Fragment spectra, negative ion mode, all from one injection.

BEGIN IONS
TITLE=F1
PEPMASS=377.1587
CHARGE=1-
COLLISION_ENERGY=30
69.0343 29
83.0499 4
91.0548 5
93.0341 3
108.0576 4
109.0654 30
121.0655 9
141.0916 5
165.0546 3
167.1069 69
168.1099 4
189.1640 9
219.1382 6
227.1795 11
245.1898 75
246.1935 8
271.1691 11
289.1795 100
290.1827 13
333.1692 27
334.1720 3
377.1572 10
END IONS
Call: Likely formula C20H26O7 ([M-H]-, ion C20H25O7-). Confidence 0.98. It comes off at 230 s.
Fragment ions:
- 69.0343 C4H5O-
- 83.0499 C5H7O-
- 91.0548 C7H7-
- 109.0654 C7H9O-
- 121.0655 C8H9O-
- 141.0916 C8H13O2-
- 167.1069 C10H15O2-
- 189.1640 C14H21- (C6H4O7 lost)
- 219.1382 C14H19O2- (C6H6O5 lost)
- 227.1795 C17H23- (C3H2O7 lost)
- 245.1898 C17H25O- (C3O6 lost)
- 271.1691 C18H23O2- (C2H2O5 lost)
- 289.1795 C18H25O3- (C2O4 lost)
- 333.1692 C19H25O5- (CO2 lost)
- 377.1572 C20H25O7- precursor

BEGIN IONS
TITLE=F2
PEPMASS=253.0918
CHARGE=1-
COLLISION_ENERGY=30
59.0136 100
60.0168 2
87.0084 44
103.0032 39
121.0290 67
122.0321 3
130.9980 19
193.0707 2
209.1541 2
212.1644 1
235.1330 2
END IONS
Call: The ion is C9H17O8-. Confidence 0.99. It comes off at 228 s.
Ranked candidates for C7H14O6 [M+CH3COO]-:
- Quebrachitol, COC1C(O)C(O)C(O)C(O)C1O: 10%
- Methyl beta-galactoside, COC1OC(CO)C(O)C(O)C1O: 4%
- something else: 86%
Fragment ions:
- 59.0136 C2H3O2- (C7H14O6 lost)
- 87.0084 C3H3O3- (C6H14O5 lost)
- 103.0032 C3H3O4- (C6H14O4 lost)
- 121.0290 C7H5O2- (C2H12O6 lost)
- 130.9980 C4H3O5- (C5H14O3 lost)

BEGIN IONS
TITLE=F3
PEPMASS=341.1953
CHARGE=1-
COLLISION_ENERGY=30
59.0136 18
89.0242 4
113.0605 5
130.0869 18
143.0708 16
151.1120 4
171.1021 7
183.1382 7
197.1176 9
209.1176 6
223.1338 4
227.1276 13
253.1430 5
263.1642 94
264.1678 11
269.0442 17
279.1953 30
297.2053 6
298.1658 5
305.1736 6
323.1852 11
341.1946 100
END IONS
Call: Likely formula C18H30O6 ([M-H]-, ion C18H29O6-). Confidence 0.95. It comes off at 227 s.
Fragment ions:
- 59.0136 C2H3O2-
- 89.0242 C3H5O3-
- 113.0605 C6H9O2-
- 143.0708 C7H11O3- (C11H18O3 lost)
- 151.1120 C10H15O- (C8H14O5 lost)
- 171.1021 C9H15O3- (C9H14O3 lost)
- 183.1382 C11H19O2- (C7H10O4 lost)
- 197.1176 C11H17O3- (C7H12O3 lost)
- 209.1176 C12H17O3- (C6H12O3 lost)
- 223.1338 C13H19O3- (C5H10O3 lost)
- 227.1276 C12H19O4- (C6H10O2 lost)
- 253.1430 C14H21O4- (C4H8O2 lost)
- 263.1642 C16H23O3- (C2H6O3 lost)
- 279.1953 C17H27O3- (CH2O3 lost)
- 297.2053 C17H29O4- (CO2 lost)
- 305.1736 C18H25O4- (2 H2O lost)
- 323.1852 C18H27O5- (H2O lost)
- 341.1946 C18H29O6- precursor

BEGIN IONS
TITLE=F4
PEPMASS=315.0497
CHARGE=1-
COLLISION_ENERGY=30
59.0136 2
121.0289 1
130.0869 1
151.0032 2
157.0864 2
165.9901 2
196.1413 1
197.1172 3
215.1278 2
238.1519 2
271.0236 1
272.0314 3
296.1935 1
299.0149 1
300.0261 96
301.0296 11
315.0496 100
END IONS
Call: The ion is C16H11O7-. Confidence 1.00. It comes off at 224 s.
Fragment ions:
- 300.0261 C15H8O7-•
- 315.0496 C16H11O7- precursor

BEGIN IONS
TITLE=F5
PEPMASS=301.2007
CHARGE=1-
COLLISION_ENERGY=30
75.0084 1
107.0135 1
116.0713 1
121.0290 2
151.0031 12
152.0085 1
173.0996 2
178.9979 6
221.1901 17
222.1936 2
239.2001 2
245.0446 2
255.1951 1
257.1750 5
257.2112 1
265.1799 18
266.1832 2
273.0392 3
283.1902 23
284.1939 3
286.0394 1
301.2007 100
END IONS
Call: The ion is C16H29O5-. Confidence 1.00. It comes off at 230 s.
Fragment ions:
- 75.0084 C2H3O3-
- 121.0290 C7H5O2- (C9H24O3 lost)
- 221.1901 C15H25O- (CH4O4 lost)
- 239.2001 C15H27O2- (CH2O3 lost)
- 255.1951 C15H27O3- (CH2O2 lost)
- 257.1750 C14H25O4- (C2H4O lost)
- 257.2112 C15H29O3- (CO2 lost)
- 265.1799 C16H25O3- (2 H2O lost)
- 283.1902 C16H27O4- (H2O lost)
- 301.2007 C16H29O5- precursor

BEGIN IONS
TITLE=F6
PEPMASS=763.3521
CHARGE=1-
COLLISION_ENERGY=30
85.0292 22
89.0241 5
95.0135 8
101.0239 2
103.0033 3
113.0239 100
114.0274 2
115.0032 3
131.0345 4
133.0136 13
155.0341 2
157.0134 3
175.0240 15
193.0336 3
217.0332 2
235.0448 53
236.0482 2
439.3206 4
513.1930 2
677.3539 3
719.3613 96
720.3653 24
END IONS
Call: Likely formula C39H56O15 ([M-H]-, ion C39H55O15-). Confidence 0.95. It comes off at 229 s.
Fragment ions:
- 85.0292 C4H5O2-
- 89.0241 C3H5O3-
- 95.0135 C5H3O2-
- 113.0239 C5H5O3-
- 131.0345 C5H7O4-
- 133.0136 C4H5O5-
- 175.0240 C6H7O6-
- 235.0448 C8H11O8-
- 439.3206 C29H43O3-
- 719.3613 C38H55O13- (CO2 lost)

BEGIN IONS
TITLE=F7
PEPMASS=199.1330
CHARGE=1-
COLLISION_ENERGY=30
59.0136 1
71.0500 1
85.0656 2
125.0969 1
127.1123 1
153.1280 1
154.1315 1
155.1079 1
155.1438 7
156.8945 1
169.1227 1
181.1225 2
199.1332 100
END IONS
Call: The ion is C11H19O3-. Confidence 1.00. It comes off at 224 s.
Fragment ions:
- 59.0136 C2H3O2- (C9H16O lost)
- 71.0500 C4H7O- (C7H12O2 lost)
- 85.0656 C5H9O- (C6H10O2 lost)
- 125.0969 C8H13O- (C3H6O2 lost)
- 127.1123 C8H15O- (C3H4O2 lost)
- 153.1280 C10H17O- (CH2O2 lost)
- 155.1079 C9H15O2- (C2H4O lost)
- 155.1438 C10H19O- (CO2 lost)
- 169.1227 C10H17O2- (CH2O lost)
- 181.1225 C11H17O2- (H2O lost)
- 199.1332 C11H19O3- precursor

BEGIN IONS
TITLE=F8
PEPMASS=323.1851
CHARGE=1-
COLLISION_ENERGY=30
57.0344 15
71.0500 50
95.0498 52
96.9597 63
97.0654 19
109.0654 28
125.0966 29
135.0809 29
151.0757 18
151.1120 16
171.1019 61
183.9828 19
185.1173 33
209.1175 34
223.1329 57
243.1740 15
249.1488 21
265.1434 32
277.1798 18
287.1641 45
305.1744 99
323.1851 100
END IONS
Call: The ion is C18H27O5-. Confidence 1.00. It comes off at 226 s.
Fragment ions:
- 57.0344 C3H5O-
- 71.0500 C4H7O-
- 95.0498 C6H7O-
- 97.0654 C6H9O-
- 109.0654 C7H9O-
- 125.0966 C8H13O- (C10H14O4 lost)
- 135.0809 C9H11O- (C9H16O4 lost)
- 151.0757 C9H11O2- (C9H16O3 lost)
- 151.1120 C10H15O- (C8H12O4 lost)
- 171.1019 C9H15O3- (C9H12O2 lost)
- 185.1173 C10H17O3- (C8H10O2 lost)
- 209.1175 C12H17O3- (C6H10O2 lost)
- 223.1329 C13H19O3- (C5H8O2 lost)
- 243.1740 C17H23O- (CH4O4 lost)
- 249.1488 C15H21O3- (C3H6O2 lost)
- 265.1434 C15H21O4- (C3H6O lost)
- 277.1798 C17H25O3- (CH2O2 lost)
- 287.1641 C18H23O3- (2 H2O lost)
- 305.1744 C18H25O4- (H2O lost)
- 323.1851 C18H27O5- precursor

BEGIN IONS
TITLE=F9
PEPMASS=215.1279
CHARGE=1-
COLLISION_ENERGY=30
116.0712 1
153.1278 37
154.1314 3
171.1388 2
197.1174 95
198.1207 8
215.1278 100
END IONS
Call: The ion is C11H19O4-. Confidence 1.00. It comes off at 223 s.
Fragment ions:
- 153.1278 C10H17O- (CH2O3 lost)
- 197.1174 C11H17O3- (H2O lost)
- 215.1278 C11H19O4- precursor

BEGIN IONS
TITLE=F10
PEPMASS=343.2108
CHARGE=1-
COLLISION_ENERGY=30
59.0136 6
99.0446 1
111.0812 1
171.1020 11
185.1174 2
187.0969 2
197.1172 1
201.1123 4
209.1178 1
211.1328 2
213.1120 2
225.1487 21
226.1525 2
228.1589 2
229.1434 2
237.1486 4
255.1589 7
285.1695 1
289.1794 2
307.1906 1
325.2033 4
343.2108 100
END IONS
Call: The ion is C18H31O6-. Confidence 1.00. It comes off at 224 s.
Fragment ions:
- 59.0136 C2H3O2-
- 99.0446 C5H7O2-
- 111.0812 C7H11O-
- 171.1020 C9H15O3- (C9H16O3 lost)
- 185.1174 C10H17O3- (C8H14O3 lost)
- 187.0969 C9H15O4- (C9H16O2 lost)
- 197.1172 C11H17O3- (C7H14O3 lost)
- 201.1123 C10H17O4- (C8H14O2 lost)
- 209.1178 C12H17O3- (C6H14O3 lost)
- 211.1328 C12H19O3- (C6H12O3 lost)
- 213.1120 C11H17O4- (C7H14O2 lost)
- 225.1487 C13H21O3- (C5H10O3 lost)
- 229.1434 C12H21O4- (C6H10O2 lost)
- 237.1486 C14H21O3- (C4H10O3 lost)
- 255.1589 C14H23O4- (C4H8O2 lost)
- 285.1695 C15H25O5- (C3H6O lost)
- 289.1794 C18H25O3- (3 H2O lost)
- 307.1906 C18H27O4- (2 H2O lost)
- 343.2108 C18H31O6- precursor

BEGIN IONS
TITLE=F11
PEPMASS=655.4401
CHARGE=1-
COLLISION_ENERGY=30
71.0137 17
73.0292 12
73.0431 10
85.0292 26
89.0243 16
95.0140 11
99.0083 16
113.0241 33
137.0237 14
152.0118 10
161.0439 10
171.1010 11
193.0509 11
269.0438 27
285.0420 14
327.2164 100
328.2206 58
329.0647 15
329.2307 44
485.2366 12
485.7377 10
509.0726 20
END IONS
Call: The ion is C36H63O10-. This ion alone may not settle the call. Confidence 0.98. It comes off at 226 s.
Fragment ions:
- 71.0137 C3H3O2-
- 73.0292 C3H5O2-
- 85.0292 C4H5O2-
- 89.0243 C3H5O3-
- 95.0140 C5H3O2-
- 99.0083 C4H3O3-
- 113.0241 C5H5O3-
- 137.0237 C7H5O3-
- 171.1010 C9H15O3-
- 269.0438 C15H9O5-
- 327.2164 C18H31O5-
- 485.2366 C24H37O10- (C12H26 lost)

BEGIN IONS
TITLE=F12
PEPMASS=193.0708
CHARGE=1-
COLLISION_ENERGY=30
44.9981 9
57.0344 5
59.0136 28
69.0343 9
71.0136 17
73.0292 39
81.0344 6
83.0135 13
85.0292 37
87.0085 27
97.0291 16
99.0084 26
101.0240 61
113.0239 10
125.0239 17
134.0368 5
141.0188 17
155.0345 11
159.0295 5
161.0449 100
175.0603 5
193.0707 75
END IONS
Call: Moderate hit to Quebrachitol, COC1C(O)C(O)C(O)C(O)C1O; C7H14O6 as [M-H]-. The formula is firmer than the structure. Regioisomers cannot be ruled out by MS2. It comes off at 230 s.
Fragment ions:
- 57.0344 C3H5O- (C4H8O5 lost)
- 59.0136 C2H3O2- (C5H10O4 lost)
- 69.0343 C4H5O- (C3H8O5 lost)
- 71.0136 C3H3O2- (C4H10O4 lost)
- 73.0292 C3H5O2- (C4H8O4 lost)
- 81.0344 C5H5O- (C2H8O5 lost)
- 83.0135 C4H3O2- (C3H10O4 lost)
- 85.0292 C4H5O2- (C3H8O4 lost)
- 87.0085 C3H3O3- (C4H10O3 lost)
- 97.0291 C5H5O2- (C2H8O4 lost)
- 99.0084 C4H3O3- (C3H10O3 lost)
- 101.0240 C4H5O3- (C3H8O3 lost)
- 113.0239 C5H5O3- (C2H8O3 lost)
- 125.0239 C6H5O3- (CH8O3 lost)
- 141.0188 C6H5O4- (CH8O2 lost)
- 159.0295 C6H7O5- (CH6O lost)
- 161.0449 C6H9O5- (CH4O lost)
- 175.0603 C7H11O5- (H2O lost)
- 193.0707 C7H13O6- precursor

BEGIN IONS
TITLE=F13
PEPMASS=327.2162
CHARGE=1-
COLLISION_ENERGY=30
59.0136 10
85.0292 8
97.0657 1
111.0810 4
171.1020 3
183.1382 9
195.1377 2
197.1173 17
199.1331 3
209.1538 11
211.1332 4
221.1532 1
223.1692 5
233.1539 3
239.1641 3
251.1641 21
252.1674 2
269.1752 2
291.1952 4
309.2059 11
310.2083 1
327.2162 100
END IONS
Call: The ion is C18H31O5-. Confidence 1.00. It comes off at 228 s.
Fragment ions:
- 59.0136 C2H3O2-
- 85.0292 C4H5O2-
- 97.0657 C6H9O-
- 111.0810 C7H11O-
- 171.1020 C9H15O3- (C9H16O2 lost)
- 183.1382 C11H19O2- (C7H12O3 lost)
- 195.1377 C12H19O2- (C6H12O3 lost)
- 197.1173 C11H17O3- (C7H14O2 lost)
- 199.1331 C11H19O3- (C7H12O2 lost)
- 209.1538 C13H21O2- (C5H10O3 lost)
- 211.1332 C12H19O3- (C6H12O2 lost)
- 221.1532 C14H21O2- (C4H10O3 lost)
- 223.1692 C14H23O2- (C4H8O3 lost)
- 233.1539 C15H21O2- (C3H10O3 lost)
- 239.1641 C14H23O3- (C4H8O2 lost)
- 251.1641 C15H23O3- (C3H8O2 lost)
- 269.1752 C15H25O4- (C3H6O lost)
- 291.1952 C18H27O3- (2 H2O lost)
- 309.2059 C18H29O4- (H2O lost)
- 327.2162 C18H31O5- precursor

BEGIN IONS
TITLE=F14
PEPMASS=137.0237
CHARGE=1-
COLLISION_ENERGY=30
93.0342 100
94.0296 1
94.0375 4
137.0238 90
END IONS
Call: Likely formula C7H6O3 ([M-H]-, ion C7H5O3-). Confidence 0.99. It comes off at 224 s.
Ranked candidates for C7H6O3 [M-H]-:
- 4-Hydroxybenzoic acid, O=C(O)c1ccc(O)cc1: 24%
- Salicylic acid, O=C(O)c1ccccc1O: 15%
- 3-oxocyclohexa-1,4-diene-1-carboxylic acid, O=C1C=CCC(C(=O)O)=C1: 3%
- something else: 58%
Fragment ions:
- 93.0342 C6H5O- (CO2 lost)
- 137.0238 C7H5O3- precursor

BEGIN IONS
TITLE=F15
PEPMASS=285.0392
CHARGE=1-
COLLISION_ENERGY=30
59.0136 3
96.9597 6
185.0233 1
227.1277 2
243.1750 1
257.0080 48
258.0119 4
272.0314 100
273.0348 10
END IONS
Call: The ion is C15H9O6-. Confidence 0.94. It comes off at 226 s.
Fragment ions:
- 272.0314 C14H8O6-•

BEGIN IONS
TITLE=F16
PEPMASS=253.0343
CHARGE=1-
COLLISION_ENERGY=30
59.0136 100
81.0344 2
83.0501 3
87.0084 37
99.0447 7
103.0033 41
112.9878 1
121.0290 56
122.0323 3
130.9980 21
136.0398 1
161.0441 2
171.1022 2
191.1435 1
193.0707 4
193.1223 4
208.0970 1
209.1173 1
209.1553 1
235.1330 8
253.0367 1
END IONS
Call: The ion is C11H9O7-. Confidence 1.00. It comes off at 232 s.
Fragment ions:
- 59.0136 C2H3O2- (C9H6O5 lost)
- 87.0084 C3H3O3- (C8H6O4 lost)
- 103.0033 C3H3O4- (C8H6O3 lost)
- 121.0290 C7H5O2- (C4H4O5 lost)
- 130.9980 C4H3O5- (C7H6O2 lost)
- 253.0367 C11H9O7- precursor

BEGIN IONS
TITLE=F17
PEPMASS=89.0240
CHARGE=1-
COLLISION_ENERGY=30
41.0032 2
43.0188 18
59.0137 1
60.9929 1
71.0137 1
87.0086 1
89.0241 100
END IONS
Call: The ion is C3H5O3-. Confidence 1.00. It comes off at 227 s.
Fragment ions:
- 41.0032 C2HO- (CH4O2 lost)
- 43.0188 C2H3O- (CH2O2 lost)
- 60.9929 CHO3- (C2H4 lost)
- 71.0137 C3H3O2- (H2O lost)
- 89.0241 C3H5O3- precursor

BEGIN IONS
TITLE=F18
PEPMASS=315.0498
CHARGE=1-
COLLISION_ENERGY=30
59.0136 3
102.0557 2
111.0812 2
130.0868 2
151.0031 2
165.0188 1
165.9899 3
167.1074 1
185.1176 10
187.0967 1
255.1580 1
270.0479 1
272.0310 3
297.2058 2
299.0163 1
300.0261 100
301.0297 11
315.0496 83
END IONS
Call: The ion is C16H11O7-. Confidence 1.00. It comes off at 232 s.
Fragment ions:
- 300.0261 C15H8O7-•
- 315.0496 C16H11O7- precursor

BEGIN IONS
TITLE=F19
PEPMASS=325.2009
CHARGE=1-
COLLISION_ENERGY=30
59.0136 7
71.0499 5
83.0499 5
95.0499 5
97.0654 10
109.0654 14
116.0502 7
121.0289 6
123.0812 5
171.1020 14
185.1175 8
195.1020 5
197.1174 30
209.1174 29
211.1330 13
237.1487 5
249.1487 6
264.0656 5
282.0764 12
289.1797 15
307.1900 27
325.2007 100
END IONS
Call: The ion is C18H29O5-. Confidence 1.00. It comes off at 225 s.
Fragment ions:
- 59.0136 C2H3O2-
- 71.0499 C4H7O-
- 83.0499 C5H7O-
- 95.0499 C6H7O-
- 97.0654 C6H9O-
- 109.0654 C7H9O-
- 121.0289 C7H5O2-
- 123.0812 C8H11O-
- 171.1020 C9H15O3- (C9H14O2 lost)
- 185.1175 C10H17O3- (C8H12O2 lost)
- 195.1020 C11H15O3- (C7H14O2 lost)
- 197.1174 C11H17O3- (C7H12O2 lost)
- 209.1174 C12H17O3- (C6H12O2 lost)
- 211.1330 C12H19O3- (C6H10O2 lost)
- 237.1487 C14H21O3- (C4H8O2 lost)
- 249.1487 C15H21O3- (C3H8O2 lost)
- 289.1797 C18H25O3- (2 H2O lost)
- 307.1900 C18H27O4- (H2O lost)
- 325.2007 C18H29O5- precursor

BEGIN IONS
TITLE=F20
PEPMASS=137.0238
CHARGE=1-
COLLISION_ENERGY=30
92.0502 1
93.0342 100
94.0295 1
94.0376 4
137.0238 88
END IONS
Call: Likely formula C7H6O3 ([M-H]-, ion C7H5O3-). Confidence 0.99. It comes off at 231 s.
Ranked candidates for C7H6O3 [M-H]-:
- 4-Hydroxybenzoic acid, O=C(O)c1ccc(O)cc1: 12%
- Salicylic acid, O=C(O)c1ccccc1O: 12%
- 3-oxocyclohexa-1,4-diene-1-carboxylic acid, O=C1C=CCC(C(=O)O)=C1: 3%
- something else: 73%
Fragment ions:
- 93.0342 C6H5O- (CO2 lost)
- 137.0238 C7H5O3- precursor

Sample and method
Organism: Medicago sativa (alfalfa silage)
Acquired on: Thermo Orbitrap Exploris 120
Sample metadata: method: negative mode; treatment: no inoculation (water spray control); material: alfalfa silage; sample source: CK Silage; chromatography: Reversed phase; Phenomenex Kinetex HILIC (50 x 2.1 mm, 2.6 μm); factor: No inoculation
Title: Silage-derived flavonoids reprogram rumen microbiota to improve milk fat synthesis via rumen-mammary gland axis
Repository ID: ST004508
